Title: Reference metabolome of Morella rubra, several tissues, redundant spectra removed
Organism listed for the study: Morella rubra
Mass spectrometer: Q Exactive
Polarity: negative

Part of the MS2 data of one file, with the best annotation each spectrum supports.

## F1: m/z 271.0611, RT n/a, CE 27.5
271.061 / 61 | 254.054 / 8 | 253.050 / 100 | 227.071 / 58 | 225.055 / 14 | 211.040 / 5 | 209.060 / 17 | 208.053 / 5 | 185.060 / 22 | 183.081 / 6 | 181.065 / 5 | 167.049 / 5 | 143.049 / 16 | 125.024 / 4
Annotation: Neutral formula C15H12O5 ([M-H]-); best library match Thunberginol c, SMILES O=C1OC(c2ccc(O)cc2)Cc2cc(O)cc(O)c21. A positional isomer or stereoisomer could give the same spectrum. (Benzenoids > Benzene and substituted derivatives).
Peaks:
  271.061 precursor
  253.050 C15H9O4- (loss of H2O)
  227.071 C14H11O3- (loss of CO2)
  225.055 C14H9O3- (loss of CH2O2)
  211.040 C13H7O3- (loss of C2H4O2)
  209.060 C14H9O2- (loss of CH2O3)
  185.060 C12H9O2- (loss of C3H2O3)
  183.081 C13H11O- (loss of C2O4)
  181.065 C13H9O- (loss of C2H2O4)

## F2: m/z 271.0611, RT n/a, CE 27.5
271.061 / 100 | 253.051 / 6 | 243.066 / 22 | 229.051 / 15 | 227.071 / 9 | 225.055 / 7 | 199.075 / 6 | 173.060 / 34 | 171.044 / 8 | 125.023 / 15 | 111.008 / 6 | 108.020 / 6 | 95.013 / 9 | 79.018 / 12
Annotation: Ion formula C15H11O5-; adduct and structure open. Estimated probability 1.00.
Peaks:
  271.061 precursor
  253.051 C15H9O4- (loss of H2O)
  243.066 C14H11O4- (loss of CO)
  229.051 C13H9O4- (loss of C2H2O)
  227.071 C14H11O3- (loss of CO2)
  225.055 C14H9O3- (loss of CH2O2)
  173.060 C11H9O2- (loss of C4H2O3)

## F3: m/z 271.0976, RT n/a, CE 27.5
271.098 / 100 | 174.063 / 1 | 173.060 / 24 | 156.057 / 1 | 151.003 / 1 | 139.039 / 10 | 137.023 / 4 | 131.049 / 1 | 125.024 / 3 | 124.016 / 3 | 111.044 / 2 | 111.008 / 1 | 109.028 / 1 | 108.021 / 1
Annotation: C16H15O4-; most likely C16H16O4 as [M-H]-. No structure assigned. Estimated probability 0.90.
Peaks:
  271.098 precursor
  173.060 C11H9O2- (loss of C5H6O2)
  125.024 C6H5O3-

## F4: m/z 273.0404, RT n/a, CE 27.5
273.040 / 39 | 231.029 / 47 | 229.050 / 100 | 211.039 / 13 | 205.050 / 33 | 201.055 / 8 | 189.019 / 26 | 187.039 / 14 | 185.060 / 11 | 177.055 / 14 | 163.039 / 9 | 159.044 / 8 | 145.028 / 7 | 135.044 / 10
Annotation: C14H9O6-; most likely C14H10O6 as [M-H]-. No structure assigned. Estimated probability 0.99.
Peaks:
  273.040 precursor
  231.029 C12H7O5- (loss of C2H2O)
  229.050 C13H9O4- (loss of CO2)
  211.039 C13H7O3- (loss of CH2O3)
  201.055 C12H9O3- (loss of C2O3)
  185.060 C12H9O2- (loss of C2O4)

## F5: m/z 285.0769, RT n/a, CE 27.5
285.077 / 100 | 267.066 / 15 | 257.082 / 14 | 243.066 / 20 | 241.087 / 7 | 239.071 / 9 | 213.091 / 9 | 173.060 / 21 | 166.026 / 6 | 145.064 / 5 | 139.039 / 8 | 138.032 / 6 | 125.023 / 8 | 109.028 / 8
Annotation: Ion formula C16H13O5-; adduct and structure open. Estimated probability 0.98.
Peaks:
  285.077 precursor
  267.066 C16H11O4- (loss of H2O)
  257.082 C15H13O4- (loss of CO)
  243.066 C14H11O4- (loss of C2H2O)
  241.087 C15H13O3- (loss of CO2)
  239.071 C15H11O3- (loss of CH2O2)
  213.091 C14H13O2- (loss of C2O3)
  173.060 C11H9O2-
  138.032 C7H6O3-•

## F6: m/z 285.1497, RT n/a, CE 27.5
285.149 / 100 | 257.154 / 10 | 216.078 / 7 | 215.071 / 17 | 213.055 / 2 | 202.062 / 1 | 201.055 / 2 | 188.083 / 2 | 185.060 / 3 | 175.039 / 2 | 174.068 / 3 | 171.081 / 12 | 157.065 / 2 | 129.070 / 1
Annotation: C18H21O3-; most likely C18H22O3 as [M-H]-. No structure assigned. Class: Prenol lipids. Estimated probability 0.99.
Peaks:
  285.149 precursor
  257.154 C17H21O2- (loss of CO)
  215.071 C13H11O3- (loss of C5H10)
  213.055 C13H9O3- (loss of C5H12)
  201.055 C12H9O3- (loss of C6H12)
  188.083 C12H12O2-•
  185.060 C12H9O2-
  174.068 C11H10O2-•
  171.081 C12H11O-
  157.065 C11H9O-
  129.070 C10H9-
Ranked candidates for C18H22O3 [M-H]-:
  CC(C)=CCCC(C)=CCc1c(O)ccc2c1CC(=O)O2, p=0.10
  CC(C)=CCCC(C)=CCc1cc(O)cc2c1OC(=O)C2, p=0.09
  CC(C)=CCCC1=Cc2c(cc(C)c(C=O)c2O)OC1C, p=0.08
  other, p=0.73

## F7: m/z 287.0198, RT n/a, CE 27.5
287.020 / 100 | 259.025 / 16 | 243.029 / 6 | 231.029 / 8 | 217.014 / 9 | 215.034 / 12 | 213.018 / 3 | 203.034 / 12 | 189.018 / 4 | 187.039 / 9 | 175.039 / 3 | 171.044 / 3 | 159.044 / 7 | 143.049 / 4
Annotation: Ion formula C14H7O7-; adduct and structure open. Estimated probability 1.00.
Peaks:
  287.020 precursor
  259.025 C13H7O6- (loss of CO)
  243.029 C13H7O5- (loss of CO2)
  231.029 C12H7O5- (loss of C2O2)
  215.034 C12H7O4- (loss of C2O3)
  203.034 C11H7O4- (loss of C3O3)
  171.044 C11H7O2-

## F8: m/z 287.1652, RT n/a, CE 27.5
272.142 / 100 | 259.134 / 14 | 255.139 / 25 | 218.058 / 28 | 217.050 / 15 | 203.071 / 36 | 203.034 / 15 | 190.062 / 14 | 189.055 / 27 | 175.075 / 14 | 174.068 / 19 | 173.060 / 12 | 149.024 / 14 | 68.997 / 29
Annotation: Ion formula C18H23O3-; adduct and structure open. Estimated probability 0.94.
Peaks:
  272.142 C17H20O3-•
  259.134 C16H19O3- (loss of C2H4)
  255.139 C17H19O2- (loss of CH4O)
  203.071 C12H11O3- (loss of C6H12)
  189.055 C11H9O3- (loss of C7H14)
  174.068 C11H10O2-•
  173.060 C11H9O2-
  149.024 C8H5O3-

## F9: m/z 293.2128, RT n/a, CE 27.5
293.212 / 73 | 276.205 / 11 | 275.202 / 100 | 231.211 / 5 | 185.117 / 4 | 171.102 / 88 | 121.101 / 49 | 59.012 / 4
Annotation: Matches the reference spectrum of FA 18:3;O: C18H30O3, ion [M-H]-. (fatty acid).
Peaks:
  293.212 precursor
  275.202 C18H27O2- (loss of H2O)
  231.211 C17H27- (loss of CH2O3)
  171.102 C9H15O3-

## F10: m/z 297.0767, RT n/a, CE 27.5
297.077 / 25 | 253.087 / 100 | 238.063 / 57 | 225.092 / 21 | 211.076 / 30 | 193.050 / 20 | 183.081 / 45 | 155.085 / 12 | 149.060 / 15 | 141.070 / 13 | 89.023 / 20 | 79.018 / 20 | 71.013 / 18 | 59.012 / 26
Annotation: Ion formula C17H13O5-; adduct and structure open. Estimated probability 0.99.
Peaks:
  297.077 precursor
  253.087 C16H13O3- (loss of CO2)
  238.063 C15H10O3-•
  225.092 C15H13O2- (loss of C2O3)
  211.076 C14H11O2- (loss of C3H2O3)
  183.081 C13H11O-

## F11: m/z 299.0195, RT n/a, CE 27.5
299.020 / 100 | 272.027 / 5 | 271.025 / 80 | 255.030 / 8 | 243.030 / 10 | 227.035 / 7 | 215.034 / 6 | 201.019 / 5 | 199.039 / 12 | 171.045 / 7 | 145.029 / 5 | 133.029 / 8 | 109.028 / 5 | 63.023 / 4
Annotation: C15H7O7-; most likely C15H8O7 as [M-H]-. No structure assigned. Class: Isoflavonoids. Estimated probability 0.99.
Peaks:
  299.020 precursor
  243.030 C13H7O5- (loss of C2O2)
  227.035 C13H7O4- (loss of C2O3)
  215.034 C12H7O4- (loss of C3O3)
  199.039 C12H7O3- (loss of C3O4)
Ranked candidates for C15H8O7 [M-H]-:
  O=c1c2c(O)cc(O)cc2oc2oc3cc(O)c(O)cc3c12 (in silico), p=0.12
  Demethylwedelolactone, O=c1oc2cc(O)cc(O)c2c2oc3cc(O)c(O)cc3c12, p=0.05
  Isodemethylwedelolactone, O=c1oc2c(O)cc(O)cc2c2oc3cc(O)c(O)cc3c12, p=0.04
  other, p=0.79

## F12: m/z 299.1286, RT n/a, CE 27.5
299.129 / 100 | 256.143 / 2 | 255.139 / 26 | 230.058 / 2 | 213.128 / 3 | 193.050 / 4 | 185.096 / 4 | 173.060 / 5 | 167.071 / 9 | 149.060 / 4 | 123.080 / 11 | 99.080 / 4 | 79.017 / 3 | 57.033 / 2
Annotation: Ion formula C18H19O4-; adduct and structure open. Estimated probability 0.97.
Peaks:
  299.129 precursor
  255.139 C17H19O2- (loss of CO2)
  213.128 C15H17O- (loss of C3H2O3)
  173.060 C11H9O2-
  167.071 C9H11O3-
  149.060 C9H9O2-

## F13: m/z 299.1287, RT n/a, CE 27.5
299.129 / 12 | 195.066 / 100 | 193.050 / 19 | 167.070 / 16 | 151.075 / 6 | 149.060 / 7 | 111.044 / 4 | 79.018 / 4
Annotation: Ion formula C18H19O4-; adduct and structure open. Estimated probability 0.99.
Peaks:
  299.129 precursor
  195.066 C10H11O4-
  193.050 C10H9O4-
  167.070 C9H11O3-

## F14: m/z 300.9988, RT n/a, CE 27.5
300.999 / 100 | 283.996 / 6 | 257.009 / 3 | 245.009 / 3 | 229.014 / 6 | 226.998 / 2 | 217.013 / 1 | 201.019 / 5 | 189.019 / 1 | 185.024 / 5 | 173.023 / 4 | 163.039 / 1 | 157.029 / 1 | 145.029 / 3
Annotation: [M-H]- of Ellagic acid (C14H6O8); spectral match. O=c1oc2c(O)c(O)cc3c(=O)oc4c(O)c(O)cc1c4c23. Compound class: Phenylpropanoids and polyketides > Tannins.

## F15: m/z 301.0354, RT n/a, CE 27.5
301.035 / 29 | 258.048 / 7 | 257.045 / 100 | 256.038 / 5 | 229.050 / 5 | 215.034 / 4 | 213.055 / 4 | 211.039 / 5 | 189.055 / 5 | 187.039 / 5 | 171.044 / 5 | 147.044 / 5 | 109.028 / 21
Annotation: Ion formula C15H9O7-; adduct and structure open. Estimated probability 1.00.
Peaks:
  301.035 precursor
  257.045 C14H9O5- (loss of CO2)
  229.050 C13H9O4- (loss of C2O3)
  215.034 C12H7O4- (loss of C3H2O3)
  213.055 C13H9O3- (loss of C2O4)
  211.039 C13H7O3- (loss of C2H2O4)
  187.039 C11H7O3-

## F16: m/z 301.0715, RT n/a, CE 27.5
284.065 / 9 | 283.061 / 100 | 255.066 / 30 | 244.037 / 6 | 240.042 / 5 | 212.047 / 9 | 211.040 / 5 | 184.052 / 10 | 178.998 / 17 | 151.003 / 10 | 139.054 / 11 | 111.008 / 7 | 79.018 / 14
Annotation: Ion formula C16H13O6-; adduct and structure open. Estimated probability 1.00.
Peaks:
  283.061 C16H11O5- (loss of H2O)
  255.066 C15H11O4- (loss of CH2O2)
  211.040 C13H7O3- (loss of C3H6O3)

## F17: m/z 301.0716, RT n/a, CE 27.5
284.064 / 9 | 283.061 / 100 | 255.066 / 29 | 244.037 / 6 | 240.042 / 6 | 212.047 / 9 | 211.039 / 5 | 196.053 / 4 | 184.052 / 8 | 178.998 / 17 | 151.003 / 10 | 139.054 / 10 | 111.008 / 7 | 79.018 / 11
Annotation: Ion formula C16H13O6-; adduct and structure open. Estimated probability 1.00.
Peaks:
  283.061 C16H11O5- (loss of H2O)
  255.066 C15H11O4- (loss of CH2O2)
  211.039 C13H7O3- (loss of C3H6O3)

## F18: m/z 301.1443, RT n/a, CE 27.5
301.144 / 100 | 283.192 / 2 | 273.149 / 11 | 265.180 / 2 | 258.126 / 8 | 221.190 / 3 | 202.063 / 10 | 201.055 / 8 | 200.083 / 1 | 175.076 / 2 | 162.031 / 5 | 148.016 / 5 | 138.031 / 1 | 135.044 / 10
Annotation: Ion formula C18H21O4-; adduct and structure open. Estimated probability 0.97.
Peaks:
  301.144 precursor
  273.149 C17H21O3- (loss of CO)
  258.126 C16H18O3-•
  202.063 C12H10O3-•
  201.055 C12H9O3-
  175.076 C11H11O2-

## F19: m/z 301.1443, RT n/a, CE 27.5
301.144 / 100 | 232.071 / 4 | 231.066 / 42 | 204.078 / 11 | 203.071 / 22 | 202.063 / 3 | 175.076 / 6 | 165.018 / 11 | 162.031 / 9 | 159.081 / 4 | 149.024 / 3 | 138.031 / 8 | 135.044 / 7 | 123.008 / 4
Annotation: Ion formula C18H21O4-; adduct and structure open. Estimated probability 0.95.
Peaks:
  301.144 precursor
  231.066 C13H11O4- (loss of C5H10)
  203.071 C12H11O3- (loss of C6H10O)
  175.076 C11H11O2-
  149.024 C8H5O3-
  138.031 C7H6O3-•

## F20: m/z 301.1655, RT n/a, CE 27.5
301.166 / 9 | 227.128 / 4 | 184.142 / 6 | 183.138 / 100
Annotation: C15H25O6-; most likely C15H26O6 as [M-H]-. No structure assigned. Estimated probability 0.99.
Peaks:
  301.166 precursor
  183.138 C11H19O2-
